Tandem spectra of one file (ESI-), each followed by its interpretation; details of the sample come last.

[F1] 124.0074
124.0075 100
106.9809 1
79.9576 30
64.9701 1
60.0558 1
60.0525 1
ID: Best structure, with high confidence: Taurine, NCCS(=O)(=O)O (C2H7NO3S, [M-H]-). Class: Organic sulfonic acids and derivatives. Retention 8.7 min. Collision energy 40.
Possible structures for C2H7NO3S [M-H]- (probability): 97% Taurine, NCCS(=O)(=O)O; 3% not listed
Peaks: m/z 106.9809 C2H3O3S- loss of NH3; m/z 124.0075 C2H6NO3S- (precursor)

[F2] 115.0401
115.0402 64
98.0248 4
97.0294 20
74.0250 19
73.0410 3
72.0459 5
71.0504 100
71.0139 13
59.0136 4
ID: Likely formula C5H8O3 ([M-H]-, ion C5H7O3-). Retention 8.7 min. Collision energy 40.
Possible structures for C5H8O3 [M-H]- (probability): 35% 5-oxopentanoate, O=CCCCC(=O)O; 18% 4-hydroxypent-2-enoic acid, CC(O)C=CC(=O)O; 47% not listed
Peaks: m/z 59.0136 C2H3O2- loss of C3H4O; m/z 71.0139 C3H3O2- loss of C2H4O; m/z 71.0504 C4H7O- loss of CO2; m/z 97.0294 C5H5O2- loss of H2O; m/z 115.0402 C5H7O3- (precursor)

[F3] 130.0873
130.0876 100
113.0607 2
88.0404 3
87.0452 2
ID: Composition C6H12NO2-; not identified further. Retention 8.7 min. Collision energy 40.
Peaks: m/z 87.0452 C4H7O2- loss of C2H5N; m/z 88.0404 C3H6NO2- loss of C3H6; m/z 113.0607 C6H9O2- loss of NH3; m/z 130.0876 C6H12NO2- (precursor)

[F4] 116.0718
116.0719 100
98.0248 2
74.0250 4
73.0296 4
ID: Composition C5H10NO2-; not identified further. Retention 8.8 min. Collision energy 40.
Peaks: m/z 73.0296 C3H5O2- loss of C2H5N; m/z 74.0250 C2H4NO2- loss of C3H6; m/z 116.0719 C5H10NO2- (precursor)

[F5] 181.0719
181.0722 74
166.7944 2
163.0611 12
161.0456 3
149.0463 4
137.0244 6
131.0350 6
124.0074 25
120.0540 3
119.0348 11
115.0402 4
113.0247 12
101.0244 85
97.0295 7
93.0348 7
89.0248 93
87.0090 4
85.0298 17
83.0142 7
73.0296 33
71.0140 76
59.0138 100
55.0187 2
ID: C6H14O6, [M-H]-: Mannitol or an isomer (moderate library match). OCC(O)C(O)C(O)C(O)CO. Belongs to Organic oxygen compounds > Organooxygen compounds. Retention 8.8 min. Collision energy 40.
Peaks: m/z 55.0187 C3H3O- loss of C3H10O5; m/z 59.0138 C2H3O2- loss of C4H10O4; m/z 71.0140 C3H3O2- loss of C3H10O4; m/z 73.0296 C3H5O2- loss of C3H8O4; m/z 83.0142 C4H3O2- loss of C2H10O4; m/z 85.0298 C4H5O2- loss of C2H8O4; m/z 87.0090 C3H3O3- loss of C3H10O3; m/z 89.0248 C3H5O3- loss of C3H8O3; m/z 97.0295 C5H5O2- loss of CH8O4; m/z 101.0244 C4H5O3- loss of C2H8O3; m/z 113.0247 C5H5O3- loss of CH8O3; m/z 115.0402 C5H7O3- loss of CH6O3; m/z 119.0348 C4H7O4- loss of C2H6O2; m/z 131.0350 C5H7O4- loss of CH6O2; m/z 149.0463 C5H9O5- loss of CH4O; m/z 163.0611 C6H11O5- loss of H2O; m/z 181.0722 C6H13O6- (precursor)

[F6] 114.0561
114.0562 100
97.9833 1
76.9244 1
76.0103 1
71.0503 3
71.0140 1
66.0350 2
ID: Likely formula C5H9NO2 ([M-H]-, ion C5H8NO2-). Retention 8.8 min. Collision energy 40.
Possible structures for C5H9NO2 [M-H]- (probability): 10% 3-aminocyclobutane-1-carboxylic acid, NC1CC(C(=O)O)C1; 5% 4-methylazetidine-2-carboxylic acid, CC1CC(C(=O)O)N1; 85% not listed
Peaks: m/z 66.0350 C4H4N- loss of CH4O2; m/z 71.0140 C3H3O2- loss of C2H5N; m/z 71.0503 C4H7O- loss of HNCO; m/z 114.0562 C5H8NO2- (precursor)

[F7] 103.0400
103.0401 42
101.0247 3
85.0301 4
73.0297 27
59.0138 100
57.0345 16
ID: Composition C4H7O3-; not identified further. Retention 8.8 min. Collision energy 40.
Peaks: m/z 57.0345 C3H5O- loss of CH2O2; m/z 59.0138 C2H3O2- loss of C2H4O; m/z 73.0297 C3H5O2- loss of CH2O; m/z 103.0401 C4H7O3- (precursor)

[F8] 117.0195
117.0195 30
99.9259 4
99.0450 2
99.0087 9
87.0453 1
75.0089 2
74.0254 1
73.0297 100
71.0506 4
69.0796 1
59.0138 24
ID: Composition C4H5O4-; not identified further. Retention 8.8 min. Collision energy 40.
Peaks: m/z 59.0138 C2H3O2- loss of C2H2O2; m/z 73.0297 C3H5O2- loss of CO2; m/z 99.0087 C4H3O3- loss of H2O; m/z 117.0195 C4H5O4- (precursor)

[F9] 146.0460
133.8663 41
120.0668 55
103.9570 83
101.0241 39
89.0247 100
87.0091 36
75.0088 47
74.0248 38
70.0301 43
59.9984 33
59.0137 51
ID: Composition C5H8NO4-; not identified further. Retention 8.8 min. Collision energy 40.
Peaks: m/z 59.0137 C2H3O2- loss of C3H5NO2; m/z 70.0301 C3H4NO- loss of C2H4O3; m/z 74.0248 C2H4NO2- loss of C3H4O2; m/z 75.0088 C2H3O3- loss of C3H5NO; m/z 87.0091 C3H3O3- loss of C2H5NO; m/z 89.0247 C3H5O3- loss of C2H3NO; m/z 101.0241 C4H5O3- loss of CH3NO

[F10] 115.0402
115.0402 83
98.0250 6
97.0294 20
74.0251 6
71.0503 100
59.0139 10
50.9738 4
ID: Likely formula C5H8O3 ([M-H]-, ion C5H7O3-). Retention 8.9 min. Collision energy 40.
Possible structures for C5H8O3 [M-H]- (probability): 12% 5-oxopentanoate, O=CCCCC(=O)O; 5% 4-hydroxypent-3-enoic acid, CC(O)=CCC(=O)O; 83% not listed
Peaks: m/z 59.0139 C2H3O2- loss of C3H4O; m/z 71.0503 C4H7O- loss of CO2; m/z 97.0294 C5H5O2- loss of H2O; m/z 115.0402 C5H7O3- (precursor)

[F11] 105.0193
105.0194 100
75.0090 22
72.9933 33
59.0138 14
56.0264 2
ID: Composition C3H5O4-; not identified further. Retention 8.9 min. Collision energy 40.
Peaks: m/z 59.0138 C2H3O2- loss of CH2O2; m/z 72.9933 C2HO3- loss of CH4O; m/z 75.0090 C2H3O3- loss of CH2O; m/z 105.0194 C3H5O4- (precursor)

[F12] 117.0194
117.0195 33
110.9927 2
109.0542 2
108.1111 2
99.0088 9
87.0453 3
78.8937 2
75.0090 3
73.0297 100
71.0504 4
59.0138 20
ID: Composition C4H5O4-; not identified further. Retention 9.0 min. Collision energy 40.
Peaks: m/z 59.0138 C2H3O2- loss of C2H2O2; m/z 73.0297 C3H5O2- loss of CO2; m/z 99.0088 C4H3O3- loss of H2O; m/z 117.0195 C4H5O4- (precursor)

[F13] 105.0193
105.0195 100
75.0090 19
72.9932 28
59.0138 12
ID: Composition C3H5O4-; not identified further. Retention 9.1 min. Collision energy 40.
Peaks: m/z 59.0138 C2H3O2- loss of CH2O2; m/z 72.9932 C2HO3- loss of CH4O; m/z 75.0090 C2H3O3- loss of CH2O; m/z 105.0195 C3H5O4- (precursor)

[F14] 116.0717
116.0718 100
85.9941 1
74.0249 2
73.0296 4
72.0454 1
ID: Composition C5H10NO2-; not identified further. Retention 9.2 min. Collision energy 40.
Peaks: m/z 72.0454 C3H6NO- loss of C2H4O; m/z 73.0296 C3H5O2- loss of C2H5N; m/z 74.0249 C2H4NO2- loss of C3H6; m/z 116.0718 C5H10NO2- (precursor)

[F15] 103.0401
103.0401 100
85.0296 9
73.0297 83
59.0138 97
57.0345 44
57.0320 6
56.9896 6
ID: Composition C4H7O3-; not identified further. Retention 9.2 min. Collision energy 40.
Peaks: m/z 57.0345 C3H5O- loss of CH2O2; m/z 59.0138 C2H3O2- loss of C2H4O; m/z 73.0297 C3H5O2- loss of CH2O; m/z 85.0296 C4H5O2- loss of H2O; m/z 103.0401 C4H7O3- (precursor)

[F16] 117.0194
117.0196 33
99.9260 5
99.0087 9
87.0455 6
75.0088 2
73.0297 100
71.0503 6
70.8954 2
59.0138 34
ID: Composition C4H5O4-; not identified further. Retention 9.2 min. Collision energy 40.
Peaks: m/z 59.0138 C2H3O2- loss of C2H2O2; m/z 73.0297 C3H5O2- loss of CO2; m/z 99.0087 C4H3O3- loss of H2O; m/z 117.0196 C4H5O4- (precursor)

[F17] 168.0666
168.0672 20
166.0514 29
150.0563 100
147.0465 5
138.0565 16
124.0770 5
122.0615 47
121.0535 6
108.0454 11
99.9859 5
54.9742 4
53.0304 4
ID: C8H11NO3, seen as [M-H]-. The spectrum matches pyridoxine, Cc1ncc(CO)c(CO)c1O (MSI level 2). Belongs to Organoheterocyclic compounds > Pyridines and derivatives. Retention 9.2 min. Collision energy 40.
Peaks: m/z 108.0454 C6H6NO- loss of C2H4O2; m/z 122.0615 C7H8NO- loss of CH2O2; m/z 138.0565 C7H8NO2- loss of CH2O; m/z 150.0563 C8H8NO2- loss of H2O; m/z 168.0672 C8H10NO3- (precursor)

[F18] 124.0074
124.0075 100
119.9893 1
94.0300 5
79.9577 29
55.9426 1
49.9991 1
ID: Likely formula C2H7NO3S ([M-H]-, ion C2H6NO3S-). Retention 9.3 min. Collision energy 40.
Possible structures for C2H7NO3S [M-H]- (probability): 48% Taurine, NCCS(=O)(=O)O; 4% dimethylsulfamic acid, CN(C)S(=O)(=O)O; 48% not listed

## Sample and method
Species: Mus musculus
Acquired on: Thermo Q Exactive Plus Orbitrap
Preparation in this study: BMDMs extracted with cold 80:20 methanol/water; HILIC XBridge Amide column, pH 9 ammonium acetate/hydroxide and acetonitrile gradient; Q Exactive, positive/negative polarity switching, data-dependent MS2.
Run details: genotype: ApoE knockout; treatment: untreated; material: bone marrow-derived macrophages; chromatography: HILIC; XBridge Amide (100 x 4.6mm, 3.5um)
Data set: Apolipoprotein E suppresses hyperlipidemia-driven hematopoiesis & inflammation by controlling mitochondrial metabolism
